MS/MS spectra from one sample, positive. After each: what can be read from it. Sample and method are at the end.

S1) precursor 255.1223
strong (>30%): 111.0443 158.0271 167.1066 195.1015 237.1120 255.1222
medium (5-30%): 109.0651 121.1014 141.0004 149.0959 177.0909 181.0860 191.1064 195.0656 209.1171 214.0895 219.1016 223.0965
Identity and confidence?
The ion is C13H19O5+. Retention 4.6 min.
Peak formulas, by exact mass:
- 109.0651: C7H9O+
- 111.0443: C6H7O2+
- 121.1014: C9H13+
- 149.0959: C10H13O+
- 167.1066: C10H15O2+
- 177.0909: C11H13O2+
- 181.0860: C10H13O3+
- 191.1064: C12H15O2+
- 195.0656: C10H11O4+
- 195.1015: C11H15O3+
- 209.1171: C12H17O3+
- 219.1016: C13H15O3+
- 223.0965: C12H15O4+
- 237.1120: C13H17O4+
- 255.1222: precursor

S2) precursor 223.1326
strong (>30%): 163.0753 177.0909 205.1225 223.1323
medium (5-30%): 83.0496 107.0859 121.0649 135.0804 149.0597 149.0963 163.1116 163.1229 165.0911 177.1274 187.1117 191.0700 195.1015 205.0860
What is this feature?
The ion is C13H19O3+. Retention 4.6 min.
Peak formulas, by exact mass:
- 83.0496: C5H7O+
- 107.0859: C8H11+
- 121.0649: C8H9O+
- 135.0804: C9H11O+
- 149.0597: C9H9O2+
- 149.0963: C10H13O+
- 163.0753: C10H11O2+
- 163.1116: C11H15O+
- 165.0911: C10H13O2+
- 177.0909: C11H13O2+
- 177.1274: C12H17O+
- 187.1117: C13H15O+
- 195.1015: C11H15O3+
- 205.1225: C13H17O2+
- 223.1323: precursor

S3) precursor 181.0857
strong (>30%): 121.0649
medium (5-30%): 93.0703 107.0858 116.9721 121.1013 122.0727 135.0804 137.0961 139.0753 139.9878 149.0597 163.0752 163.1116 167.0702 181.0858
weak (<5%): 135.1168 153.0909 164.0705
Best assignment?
The ion is C10H13O3+. Retention 4.6 min.
Peak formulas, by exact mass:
- 93.0703: C7H9+
- 107.0858: C8H11+
- 121.0649: C8H9O+
- 135.0804: C9H11O+
- 137.0961: C9H13O+
- 139.0753: C8H11O2+
- 149.0597: C9H9O2+
- 153.0909: C9H13O2+
- 163.0752: C10H11O2+
- 167.0702: C9H11O3+
- 181.0858: precursor

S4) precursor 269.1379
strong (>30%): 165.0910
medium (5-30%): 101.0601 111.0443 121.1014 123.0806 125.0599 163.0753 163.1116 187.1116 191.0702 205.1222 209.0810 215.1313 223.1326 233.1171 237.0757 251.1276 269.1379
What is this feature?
The ion is C14H21O5+. Retention 4.7 min.
Peak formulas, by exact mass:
- 101.0601: C5H9O2+
- 111.0443: C6H7O2+
- 121.1014: C9H13+
- 123.0806: C8H11O+
- 125.0599: C7H9O2+
- 163.0753: C10H11O2+
- 163.1116: C11H15O+
- 165.0910: C10H13O2+
- 187.1116: C13H15O+
- 191.0702: C11H11O3+
- 205.1222: C13H17O2+
- 209.0810: C11H13O4+
- 223.1326: C13H19O3+
- 233.1171: C14H17O3+
- 251.1276: C14H19O4+
- 269.1379: precursor

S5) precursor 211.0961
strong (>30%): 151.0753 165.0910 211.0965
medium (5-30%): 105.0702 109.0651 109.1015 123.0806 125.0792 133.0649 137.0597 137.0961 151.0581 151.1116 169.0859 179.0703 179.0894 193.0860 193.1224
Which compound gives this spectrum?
The ion is C11H15O4+. Retention 4.7 min.
Peak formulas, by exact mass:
- 105.0702: C8H9+
- 109.0651: C7H9O+
- 109.1015: C8H13+
- 123.0806: C8H11O+
- 133.0649: C9H9O+
- 137.0597: C8H9O2+
- 137.0961: C9H13O+
- 151.0753: C9H11O2+
- 165.0910: C10H13O2+
- 169.0859: C9H13O3+
- 179.0703: C10H11O3+
- 193.0860: C11H13O3+
- 211.0965: precursor

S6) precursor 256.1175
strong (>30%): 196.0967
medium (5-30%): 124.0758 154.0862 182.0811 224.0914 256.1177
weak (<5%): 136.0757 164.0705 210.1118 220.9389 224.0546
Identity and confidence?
Ion C12H18NO5+, likely [M+H]+ of C12H17NO5; structure open. Retention 4.7 min.
Peak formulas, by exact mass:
- 124.0758: C7H10NO+
- 154.0862: C8H12NO2+
- 164.0705: C9H10NO2+
- 182.0811: C9H12NO3+
- 196.0967: C10H14NO3+
- 224.0914: C11H14NO4+
- 256.1177: precursor

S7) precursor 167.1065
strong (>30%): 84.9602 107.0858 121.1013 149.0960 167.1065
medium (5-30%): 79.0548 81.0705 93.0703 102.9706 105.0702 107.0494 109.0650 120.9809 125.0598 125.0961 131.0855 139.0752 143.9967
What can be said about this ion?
The ion is C10H15O2+. Retention 4.8 min.
Peak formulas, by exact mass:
- 79.0548: C6H7+
- 81.0705: C6H9+
- 93.0703: C7H9+
- 105.0702: C8H9+
- 107.0494: C7H7O+
- 107.0858: C8H11+
- 109.0650: C7H9O+
- 121.1013: C9H13+
- 125.0598: C7H9O2+
- 125.0961: C8H13O+
- 131.0855: C10H11+
- 139.0752: C8H11O2+
- 149.0960: C10H13O+
- 167.1065: precursor

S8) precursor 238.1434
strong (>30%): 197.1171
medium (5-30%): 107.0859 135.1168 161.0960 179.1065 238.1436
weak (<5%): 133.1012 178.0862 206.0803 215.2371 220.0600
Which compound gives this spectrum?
The ion is C13H20NO3+. Retention 4.8 min.
Peak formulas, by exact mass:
- 107.0859: C8H11+
- 133.1012: C10H13+
- 135.1168: C10H15+
- 161.0960: C11H13O+
- 179.1065: C11H15O2+
- 197.1171: C11H17O3+
- 238.1436: precursor

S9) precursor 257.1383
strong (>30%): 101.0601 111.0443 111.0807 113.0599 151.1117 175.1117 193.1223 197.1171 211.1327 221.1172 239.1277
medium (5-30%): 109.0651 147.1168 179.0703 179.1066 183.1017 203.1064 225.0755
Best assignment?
The ion is C13H21O5+. Retention 4.8 min.
Peak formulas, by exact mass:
- 101.0601: C5H9O2+
- 109.0651: C7H9O+
- 111.0443: C6H7O2+
- 111.0807: C7H11O+
- 113.0599: C6H9O2+
- 147.1168: C11H15+
- 151.1117: C10H15O+
- 175.1117: C12H15O+
- 179.0703: C10H11O3+
- 179.1066: C11H15O2+
- 183.1017: C10H15O3+
- 193.1223: C12H17O2+
- 197.1171: C11H17O3+
- 203.1064: C13H15O2+
- 211.1327: C12H19O3+
- 221.1172: C13H17O3+
- 239.1277: C13H19O4+

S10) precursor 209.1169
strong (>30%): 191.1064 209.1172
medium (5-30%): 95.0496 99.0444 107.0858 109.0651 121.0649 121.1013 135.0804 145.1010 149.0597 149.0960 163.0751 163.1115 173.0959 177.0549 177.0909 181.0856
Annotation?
The ion is C12H17O3+. Retention 4.8 min.
Peak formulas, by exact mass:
- 95.0496: C6H7O+
- 99.0444: C5H7O2+
- 107.0858: C8H11+
- 109.0651: C7H9O+
- 121.0649: C8H9O+
- 121.1013: C9H13+
- 135.0804: C9H11O+
- 145.1010: C11H13+
- 149.0597: C9H9O2+
- 149.0960: C10H13O+
- 163.0751: C10H11O2+
- 163.1115: C11H15O+
- 173.0959: C12H13O+
- 177.0909: C11H13O2+
- 181.0856: C10H13O3+
- 191.1064: C12H15O2+
- 209.1172: precursor

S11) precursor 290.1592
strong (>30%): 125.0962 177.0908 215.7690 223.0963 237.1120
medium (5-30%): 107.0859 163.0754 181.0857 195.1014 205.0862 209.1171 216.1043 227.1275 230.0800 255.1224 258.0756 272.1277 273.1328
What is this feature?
Ion C13H24NO6+, likely [M+NH4]+ of C13H20O6; structure open. Retention 4.8 min.
Peak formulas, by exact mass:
- 107.0859: C8H11+
- 125.0962: C8H13O+
- 163.0754: C10H11O2+
- 177.0908: C11H13O2+
- 181.0857: C10H13O3+
- 195.1014: C11H15O3+
- 205.0862: C12H13O3+
- 209.1171: C12H17O3+
- 223.0963: C12H15O4+
- 227.1275: C12H19O4+
- 237.1120: C13H17O4+
- 255.1224: C13H19O5+
- 273.1328: C13H21O6+

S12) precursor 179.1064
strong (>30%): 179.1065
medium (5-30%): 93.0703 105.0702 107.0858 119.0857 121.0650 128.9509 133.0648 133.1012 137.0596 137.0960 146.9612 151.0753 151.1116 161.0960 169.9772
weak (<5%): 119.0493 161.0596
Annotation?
The ion is C11H15O2+. Retention 4.8 min.
Peak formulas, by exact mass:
- 93.0703: C7H9+
- 105.0702: C8H9+
- 107.0858: C8H11+
- 119.0493: C8H7O+
- 119.0857: C9H11+
- 121.0650: C8H9O+
- 133.0648: C9H9O+
- 133.1012: C10H13+
- 137.0596: C8H9O2+
- 137.0960: C9H13O+
- 151.0753: C9H11O2+
- 151.1116: C10H15O+
- 161.0960: C11H13O+
- 179.1065: precursor

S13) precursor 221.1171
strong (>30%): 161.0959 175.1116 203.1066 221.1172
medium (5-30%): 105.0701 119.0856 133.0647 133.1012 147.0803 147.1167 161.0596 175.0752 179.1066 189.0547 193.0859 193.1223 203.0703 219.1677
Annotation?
The ion is C13H17O3+. Retention 4.8 min.
Peak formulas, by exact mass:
- 105.0701: C8H9+
- 119.0856: C9H11+
- 133.0647: C9H9O+
- 133.1012: C10H13+
- 147.0803: C10H11O+
- 147.1167: C11H15+
- 161.0596: C10H9O2+
- 161.0959: C11H13O+
- 175.0752: C11H11O2+
- 175.1116: C12H15O+
- 179.1066: C11H15O2+
- 193.0859: C11H13O3+
- 193.1223: C12H17O2+
- 203.1066: C13H15O2+
- 221.1172: precursor

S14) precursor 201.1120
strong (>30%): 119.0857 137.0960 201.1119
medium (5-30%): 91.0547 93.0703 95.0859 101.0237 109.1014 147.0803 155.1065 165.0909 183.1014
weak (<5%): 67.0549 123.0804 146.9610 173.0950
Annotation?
The ion is C10H17O4+. Retention 4.8 min.
Peak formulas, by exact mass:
- 91.0547: C7H7+
- 93.0703: C7H9+
- 95.0859: C7H11+
- 101.0237: C4H5O3+
- 109.1014: C8H13+
- 119.0857: C9H11+
- 137.0960: C9H13O+
- 147.0803: C10H11O+
- 155.1065: C9H15O2+
- 165.0909: C10H13O2+
- 183.1014: C10H15O3+
- 201.1119: precursor

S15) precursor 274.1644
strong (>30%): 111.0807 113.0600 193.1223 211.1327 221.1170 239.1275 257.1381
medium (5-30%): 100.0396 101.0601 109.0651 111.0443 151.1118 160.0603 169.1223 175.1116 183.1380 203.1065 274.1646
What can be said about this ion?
The ion is C13H24NO5+. Retention 4.8 min.
Peak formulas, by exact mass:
- 101.0601: C5H9O2+
- 109.0651: C7H9O+
- 111.0443: C6H7O2+
- 111.0807: C7H11O+
- 113.0600: C6H9O2+
- 151.1118: C10H15O+
- 160.0603: C6H10NO4+
- 169.1223: C10H17O2+
- 175.1116: C12H15O+
- 183.1380: C11H19O2+
- 193.1223: C12H17O2+
- 203.1065: C13H15O2+
- 211.1327: C12H19O3+
- 221.1170: C13H17O3+
- 239.1275: C13H19O4+
- 257.1381: C13H21O5+
- 274.1646: precursor

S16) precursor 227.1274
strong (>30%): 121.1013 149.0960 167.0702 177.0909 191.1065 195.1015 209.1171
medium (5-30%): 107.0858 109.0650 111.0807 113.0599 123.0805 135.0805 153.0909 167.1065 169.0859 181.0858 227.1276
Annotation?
The ion is C12H19O4+. Possibly an in-source product of S11. Retention 4.8 min.
Peak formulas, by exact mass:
- 107.0858: C8H11+
- 109.0650: C7H9O+
- 111.0807: C7H11O+
- 113.0599: C6H9O2+
- 121.1013: C9H13+
- 123.0805: C8H11O+
- 135.0805: C9H11O+
- 149.0960: C10H13O+
- 153.0909: C9H13O2+
- 167.0702: C9H11O3+
- 167.1065: C10H15O2+
- 169.0859: C9H13O3+
- 177.0909: C11H13O2+
- 181.0858: C10H13O3+
- 191.1065: C12H15O2+
- 195.1015: C11H15O3+
- 209.1171: C12H17O3+
- 227.1276: precursor

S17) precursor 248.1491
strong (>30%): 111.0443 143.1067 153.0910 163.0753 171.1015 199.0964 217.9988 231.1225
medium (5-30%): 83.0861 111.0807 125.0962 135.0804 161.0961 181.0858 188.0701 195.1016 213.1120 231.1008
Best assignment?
Ion C11H22NO5+, likely [M+NH4]+ of C11H18O5; structure open. Retention 4.9 min.
Peak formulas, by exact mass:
- 83.0861: C6H11+
- 111.0443: C6H7O2+
- 111.0807: C7H11O+
- 125.0962: C8H13O+
- 135.0804: C9H11O+
- 143.1067: C8H15O2+
- 153.0910: C9H13O2+
- 163.0753: C10H11O2+
- 171.1015: C9H15O3+
- 181.0858: C10H13O3+
- 195.1016: C11H15O3+
- 199.0964: C10H15O4+
- 213.1120: C11H17O4+
- 231.1225: C11H19O5+

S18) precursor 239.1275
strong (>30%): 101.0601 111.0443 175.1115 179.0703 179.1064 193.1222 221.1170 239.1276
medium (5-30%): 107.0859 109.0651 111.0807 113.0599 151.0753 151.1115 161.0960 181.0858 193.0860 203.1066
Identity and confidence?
The ion is C13H19O4+. Possibly an in-source product of S15. Retention 4.9 min.
Peak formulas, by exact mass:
- 101.0601: C5H9O2+
- 107.0859: C8H11+
- 109.0651: C7H9O+
- 111.0443: C6H7O2+
- 111.0807: C7H11O+
- 113.0599: C6H9O2+
- 151.0753: C9H11O2+
- 151.1115: C10H15O+
- 161.0960: C11H13O+
- 175.1115: C12H15O+
- 179.0703: C10H11O3+
- 179.1064: C11H15O2+
- 181.0858: C10H13O3+
- 193.0860: C11H13O3+
- 193.1222: C12H17O2+
- 203.1066: C13H15O2+
- 221.1170: C13H17O3+
- 239.1276: precursor

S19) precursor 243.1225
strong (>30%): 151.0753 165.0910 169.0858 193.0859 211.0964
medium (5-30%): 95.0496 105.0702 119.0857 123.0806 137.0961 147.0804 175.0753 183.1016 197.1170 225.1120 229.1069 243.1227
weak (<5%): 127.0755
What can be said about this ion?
Ion C12H19O5+, likely [M+H]+ of C12H18O5; structure open. Retention 4.9 min.
Peak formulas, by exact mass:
- 95.0496: C6H7O+
- 105.0702: C8H9+
- 119.0857: C9H11+
- 123.0806: C8H11O+
- 127.0755: C7H11O2+
- 137.0961: C9H13O+
- 147.0804: C10H11O+
- 151.0753: C9H11O2+
- 165.0910: C10H13O2+
- 169.0858: C9H13O3+
- 175.0753: C11H11O2+
- 183.1016: C10H15O3+
- 193.0859: C11H13O3+
- 197.1170: C11H17O3+
- 211.0964: C11H15O4+
- 225.1120: C12H17O4+
- 229.1069: C11H17O5+
- 243.1227: precursor

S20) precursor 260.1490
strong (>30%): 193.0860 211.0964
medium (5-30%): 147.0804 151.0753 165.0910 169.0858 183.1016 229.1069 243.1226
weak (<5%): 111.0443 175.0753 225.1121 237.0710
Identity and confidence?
The ion is C12H22NO5+. Retention 4.9 min.
Peak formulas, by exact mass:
- 147.0804: C10H11O+
- 151.0753: C9H11O2+
- 165.0910: C10H13O2+
- 169.0858: C9H13O3+
- 175.0753: C11H11O2+
- 183.1016: C10H15O3+
- 193.0860: C11H13O3+
- 211.0964: C11H15O4+
- 229.1069: C11H17O5+
- 243.1226: C12H19O5+

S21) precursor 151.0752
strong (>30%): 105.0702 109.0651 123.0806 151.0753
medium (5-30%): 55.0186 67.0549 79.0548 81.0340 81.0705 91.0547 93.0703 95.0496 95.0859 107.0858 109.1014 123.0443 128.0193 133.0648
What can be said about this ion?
The ion is C9H11O2+. Co-elutes with S18, which gives this ion as a fragment: possibly formed in the source. Retention 4.9 min.
Peak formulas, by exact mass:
- 55.0186: C3H3O+
- 67.0549: C5H7+
- 79.0548: C6H7+
- 81.0340: C5H5O+
- 81.0705: C6H9+
- 91.0547: C7H7+
- 93.0703: C7H9+
- 95.0496: C6H7O+
- 95.0859: C7H11+
- 105.0702: C8H9+
- 107.0858: C8H11+
- 109.0651: C7H9O+
- 123.0443: C7H7O2+
- 123.0806: C8H11O+
- 133.0648: C9H9O+
- 151.0753: precursor

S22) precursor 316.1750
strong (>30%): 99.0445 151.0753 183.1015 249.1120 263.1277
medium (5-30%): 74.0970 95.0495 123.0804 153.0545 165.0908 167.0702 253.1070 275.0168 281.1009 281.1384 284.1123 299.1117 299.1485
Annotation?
The ion is C15H26NO6+. Retention 4.9 min.
Peak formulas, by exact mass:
- 95.0495: C6H7O+
- 99.0445: C5H7O2+
- 123.0804: C8H11O+
- 151.0753: C9H11O2+
- 153.0545: C8H9O3+
- 165.0908: C10H13O2+
- 167.0702: C9H11O3+
- 183.1015: C10H15O3+
- 249.1120: C14H17O4+
- 253.1070: C13H17O5+
- 263.1277: C15H19O4+
- 281.1384: C15H21O5+
- 299.1485: C15H23O6+

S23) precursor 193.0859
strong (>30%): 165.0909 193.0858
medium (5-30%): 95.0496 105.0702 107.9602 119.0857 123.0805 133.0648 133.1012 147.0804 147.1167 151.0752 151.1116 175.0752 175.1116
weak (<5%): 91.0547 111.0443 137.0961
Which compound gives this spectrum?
The ion is C11H13O3+. May be an in-source fragment of S18. Retention 4.9 min.
Peak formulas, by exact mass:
- 91.0547: C7H7+
- 95.0496: C6H7O+
- 105.0702: C8H9+
- 111.0443: C6H7O2+
- 119.0857: C9H11+
- 123.0805: C8H11O+
- 133.0648: C9H9O+
- 137.0961: C9H13O+
- 147.0804: C10H11O+
- 151.0752: C9H11O2+
- 165.0909: C10H13O2+
- 175.0752: C11H11O2+
- 193.0858: precursor

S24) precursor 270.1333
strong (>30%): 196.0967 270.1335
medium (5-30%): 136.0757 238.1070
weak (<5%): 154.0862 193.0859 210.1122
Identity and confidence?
The ion is C13H20NO5+. Retention 4.9 min.
Peak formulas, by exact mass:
- 136.0757: C8H10NO+
- 154.0862: C8H12NO2+
- 196.0967: C10H14NO3+
- 210.1122: C11H16NO3+
- 238.1070: C12H16NO4+
- 270.1335: precursor

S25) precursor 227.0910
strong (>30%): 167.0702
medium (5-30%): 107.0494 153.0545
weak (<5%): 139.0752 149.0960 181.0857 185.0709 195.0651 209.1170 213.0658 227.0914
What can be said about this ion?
The ion is C11H15O5+. Retention 4.9 min.
Peak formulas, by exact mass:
- 107.0494: C7H7O+
- 153.0545: C8H9O3+
- 167.0702: C9H11O3+
- 227.0914: precursor

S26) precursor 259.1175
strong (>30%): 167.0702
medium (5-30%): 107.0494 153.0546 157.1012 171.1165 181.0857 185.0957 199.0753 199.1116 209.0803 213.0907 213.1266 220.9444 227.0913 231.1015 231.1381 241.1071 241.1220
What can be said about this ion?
Ion C12H19O6+, likely [M+H]+ of C12H18O6; structure open. Retention 4.9 min.
Peak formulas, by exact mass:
- 107.0494: C7H7O+
- 153.0546: C8H9O3+
- 167.0702: C9H11O3+
- 181.0857: C10H13O3+
- 209.0803: C11H13O4+
- 227.0913: C11H15O5+
- 241.1071: C12H17O5+

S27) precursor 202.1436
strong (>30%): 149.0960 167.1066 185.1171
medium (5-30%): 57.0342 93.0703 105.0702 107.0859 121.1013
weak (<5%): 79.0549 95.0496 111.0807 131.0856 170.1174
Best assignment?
Ion C10H20NO3+, likely [M+NH4]+ of C10H16O3; structure open. Class: Lactones. Retention 5.0 min.
Peak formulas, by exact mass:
- 57.0342: C3H5O+
- 93.0703: C7H9+
- 105.0702: C8H9+
- 107.0859: C8H11+
- 121.1013: C9H13+
- 149.0960: C10H13O+
- 167.1066: C10H15O2+
- 185.1171: C10H17O3+
Structure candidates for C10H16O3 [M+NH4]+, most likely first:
- 17% CC(=O)CCCCC1CCC(=O)O1 (in silico)
- 3% CC(=O)CCC1CC(=O)OC1(C)C
- 3% 6,6-dimethyl-5-(2-oxopropyl)oxan-2-one, CC(=O)CC1CCC(=O)OC1(C)C
- 77% other

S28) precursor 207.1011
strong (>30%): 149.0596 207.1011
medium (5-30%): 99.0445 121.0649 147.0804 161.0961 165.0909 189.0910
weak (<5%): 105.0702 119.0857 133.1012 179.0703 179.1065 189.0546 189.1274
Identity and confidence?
The ion is C12H15O3+. Retention 5.0 min.
Peak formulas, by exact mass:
- 99.0445: C5H7O2+
- 119.0857: C9H11+
- 121.0649: C8H9O+
- 147.0804: C10H11O+
- 149.0596: C9H9O2+
- 161.0961: C11H13O+
- 165.0909: C10H13O2+
- 189.0910: C12H13O2+
- 207.1011: precursor

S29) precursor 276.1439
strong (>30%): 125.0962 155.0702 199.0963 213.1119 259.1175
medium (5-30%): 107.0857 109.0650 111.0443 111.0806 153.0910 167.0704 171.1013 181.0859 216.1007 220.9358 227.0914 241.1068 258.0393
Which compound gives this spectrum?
The ion is C12H22NO6+. Retention 5.1 min.
Peak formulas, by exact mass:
- 107.0857: C8H11+
- 109.0650: C7H9O+
- 111.0443: C6H7O2+
- 111.0806: C7H11O+
- 125.0962: C8H13O+
- 153.0910: C9H13O2+
- 155.0702: C8H11O3+
- 167.0704: C9H11O3+
- 171.1013: C9H15O3+
- 181.0859: C10H13O3+
- 199.0963: C10H15O4+
- 213.1119: C11H17O4+
- 227.0914: C11H15O5+
- 241.1068: C12H17O5+
- 259.1175: C12H19O6+

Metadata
Source given for the study: Synechococcus and Environmental
MS platform: Q-Exactive HF
Preparation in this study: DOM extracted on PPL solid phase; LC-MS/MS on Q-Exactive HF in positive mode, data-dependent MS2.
Method: Q-Exactive HF, positive mode, MS2
Data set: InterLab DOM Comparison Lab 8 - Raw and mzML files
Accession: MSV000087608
